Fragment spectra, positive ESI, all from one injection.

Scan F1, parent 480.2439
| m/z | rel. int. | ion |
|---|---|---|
| 55.055 | 2 |  |
| 69.034 | 100 | C4H5O+ |
| 83.049 | 32 | C5H7O+ |
| 87.044 | 26 | C4H7O2+ |
| 101.060 | 13 | C5H9O2+ |
| 105.055 | 5 | C4H9O3+ |
| 155.071 | 27 | C8H11O3+ |
| 155.106 | 2 |  |
| 169.086 | 15 | C9H13O3+ |
| 173.081 | 11 | C8H13O4+ |
| 187.097 | 4 |  |
| 191.092 | 6 | C8H15O5+ |
| 255.123 | 3 |  |
| 259.118 | 4 | C12H19O6+ |
| 273.133 | 6 | C13H21O6+ |
| 277.127 | 2 |  |
| 291.143 | 2 |  |
| 447.347 | 2 |  |
Annotation: C21H38NO11+; most likely C21H34O11 as [M+NH4]+. No structure assigned. Class: Carboxylic acids and derivatives. Estimated probability 0.99. RT 3.2 min.

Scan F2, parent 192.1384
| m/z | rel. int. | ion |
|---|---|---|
| 79.054 | 4 | C6H7+ |
| 81.070 | 4 | C6H9+ |
| 91.054 | 8 | C7H7+ |
| 93.070 | 7 | C7H9+ |
| 100.076 | 7 | C5H10NO+ |
| 105.070 | 8 | C8H9+ |
| 109.065 | 5 | C7H9O+ |
| 119.049 | 100 | C8H7O+ |
| 119.085 | 7 | C9H11+ |
| 121.101 | 5 |  |
| 128.019 | 7 |  |
| 131.086 | 8 | C10H11+ |
| 133.065 | 7 | C9H9O+ |
| 133.101 | 11 | C10H13+ |
| 135.117 | 4 | C10H15+ |
| 147.117 | 5 | C11H15+ |
| 175.111 | 5 | C12H15O+ |
| 192.138 | 83 | C12H18NO+ precursor |
Annotation: The ion is C12H18NO+. Class: Benzene and substituted derivatives. Estimated probability 1.00. RT 3.2 min.

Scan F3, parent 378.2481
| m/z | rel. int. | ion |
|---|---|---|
| 57.034 | 30 | C3H5O+ |
| 59.061 | 40 |  |
| 67.055 | 33 | C5H7+ |
| 69.070 | 30 | C5H9+ |
| 79.055 | 31 | C6H7+ |
| 81.070 | 61 | C6H9+ |
| 91.054 | 29 | C7H7+ |
| 93.070 | 44 | C7H9+ |
| 95.086 | 60 | C7H11+ |
| 97.065 | 62 | C6H9O+ |
| 105.070 | 31 | C8H9+ |
| 107.086 | 45 | C8H11+ |
| 109.065 | 37 | C7H9O+ |
| 109.101 | 100 | C8H13+ |
| 113.096 | 42 | C7H13O+ |
| 119.086 | 34 | C9H11+ |
| 135.081 | 34 | C9H11O+ |
| 155.107 | 83 | C9H15O2+ |
Annotation: The ion is C18H36NO7+. Another ion of the same compound would help confirm this. Estimated probability 0.93. RT 3.2 min.

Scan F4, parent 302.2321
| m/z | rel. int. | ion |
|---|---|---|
| 71.049 | 37 | C4H7O+ |
| 79.054 | 16 | C6H7+ |
| 81.070 | 29 | C6H9+ |
| 93.070 | 21 | C7H9+ |
| 95.086 | 32 | C7H11+ |
| 97.101 | 28 | C7H13+ |
| 107.086 | 25 | C8H11+ |
| 119.086 | 16 | C9H11+ |
| 121.101 | 24 |  |
| 123.081 | 37 | C8H11O+ |
| 125.096 | 38 | C8H13O+ |
| 133.101 | 21 | C10H13+ |
| 161.133 | 20 | C12H17+ |
| 163.112 | 17 | C11H15O+ |
| 179.143 | 20 |  |
| 189.112 | 48 | C9H17O4+ |
| 249.185 | 100 | C16H25O2+ |
| 267.196 | 16 | C16H27O3+ |
Annotation: C16H32NO4+; most likely C16H28O4 as [M+NH4]+. No structure assigned. Estimated probability 0.95. RT 3.2 min.

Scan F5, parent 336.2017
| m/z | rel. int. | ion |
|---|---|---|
| 55.055 | 20 | C4H7+ |
| 59.050 | 16 | C3H7O+ |
| 69.034 | 27 | C4H5O+ |
| 73.065 | 8 | C4H9O+ |
| 83.049 | 72 | C5H7O+ |
| 87.044 | 21 | C4H7O2+ |
| 101.060 | 81 | C5H9O2+ |
| 105.055 | 6 | C4H9O3+ |
| 115.076 | 100 | C6H11O2+ |
| 116.079 | 3 |  |
| 119.070 | 23 | C5H11O3+ |
| 133.086 | 15 | C6H13O3+ |
| 169.086 | 12 | C9H13O3+ |
| 183.102 | 4 |  |
| 187.097 | 9 | C9H15O4+ |
| 201.112 | 10 | C10H17O4+ |
| 215.128 | 3 |  |
| 219.123 | 10 | C10H19O5+ |
Annotation: C15H30NO7+; most likely C15H26O7 as [M+NH4]+. No structure assigned. Estimated probability 1.00. RT 3.2 min.

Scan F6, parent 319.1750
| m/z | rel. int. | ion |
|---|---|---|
| 55.055 | 31 | C4H7+ |
| 59.050 | 27 | C3H7O+ |
| 69.034 | 35 | C4H5O+ |
| 73.065 | 13 | C4H9O+ |
| 81.070 | 3 |  |
| 83.049 | 85 | C5H7O+ |
| 87.044 | 26 | C4H7O2+ |
| 95.086 | 3 |  |
| 101.060 | 100 | C5H9O2+ |
| 105.055 | 6 | C4H9O3+ |
| 115.076 | 91 | C6H11O2+ |
| 116.079 | 3 |  |
| 119.070 | 24 | C5H11O3+ |
| 133.086 | 9 | C6H13O3+ |
| 169.086 | 6 | C9H13O3+ |
| 187.097 | 3 |  |
| 201.112 | 3 |  |
| 265.180 | 3 |  |
Annotation: C15H27O7+; most likely C15H26O7 as [M+H]+. No structure assigned. Estimated probability 0.99. RT 3.2 min.

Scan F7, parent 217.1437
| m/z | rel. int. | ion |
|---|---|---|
| 55.055 | 7 | C4H7+ |
| 67.055 | 8 | C5H7+ |
| 69.070 | 33 | C5H9+ |
| 79.054 | 9 | C6H7+ |
| 81.070 | 29 | C6H9+ |
| 83.049 | 7 | C5H7O+ |
| 93.070 | 23 | C7H9+ |
| 95.086 | 13 | C7H11+ |
| 97.065 | 15 | C6H9O+ |
| 97.101 | 19 | C7H13+ |
| 107.086 | 10 | C8H11+ |
| 111.117 | 16 | C8H15+ |
| 121.101 | 84 |  |
| 131.086 | 11 | C10H11+ |
| 139.112 | 100 | C9H15O+ |
| 149.096 | 19 | C10H13O+ |
| 171.138 | 5 | C10H19O2+ |
| 217.144 | 32 | C11H21O4+ precursor |
Annotation: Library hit: 10-Methoxy-10-oxodecanoic acid; C11H20O4; [M+H]+; COC(=O)CCCCCCCCC(=O)O. RT 3.2 min.

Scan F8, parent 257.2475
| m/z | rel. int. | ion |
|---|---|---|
| 55.055 | 22 | C4H7+ |
| 57.070 | 17 | C4H9+ |
| 67.055 | 39 | C5H7+ |
| 69.070 | 54 | C5H9+ |
| 71.050 | 11 | C4H7O+ |
| 81.070 | 81 | C6H9+ |
| 83.086 | 59 | C6H11+ |
| 85.065 | 9 | C5H9O+ |
| 95.086 | 100 | C7H11+ |
| 97.101 | 42 | C7H13+ |
| 102.092 | 16 |  |
| 109.101 | 56 | C8H13+ |
| 111.117 | 12 | C8H15+ |
| 121.101 | 7 |  |
| 123.117 | 35 | C9H15+ |
| 137.133 | 9 | C10H17+ |
| 194.191 | 10 |  |
| 240.196 | 41 |  |
Annotation: The ion is C16H33O2+. Estimated probability 1.00. RT 3.3 min.
Ranked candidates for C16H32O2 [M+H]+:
- 16-hydroxyhexadecan-2-one, CC(=O)CCCCCCCCCCCCCCO 9%
- OCCCCCCC=CCCCCCCCCO (in silico) 8%
- other 83%

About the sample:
Source given for the study: environmental samples
Instrument: Q Exactive
Preparation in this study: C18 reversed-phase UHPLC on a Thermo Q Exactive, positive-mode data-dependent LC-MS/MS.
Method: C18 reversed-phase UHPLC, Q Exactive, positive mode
Title: EMP 500 Metabolomics
Accession: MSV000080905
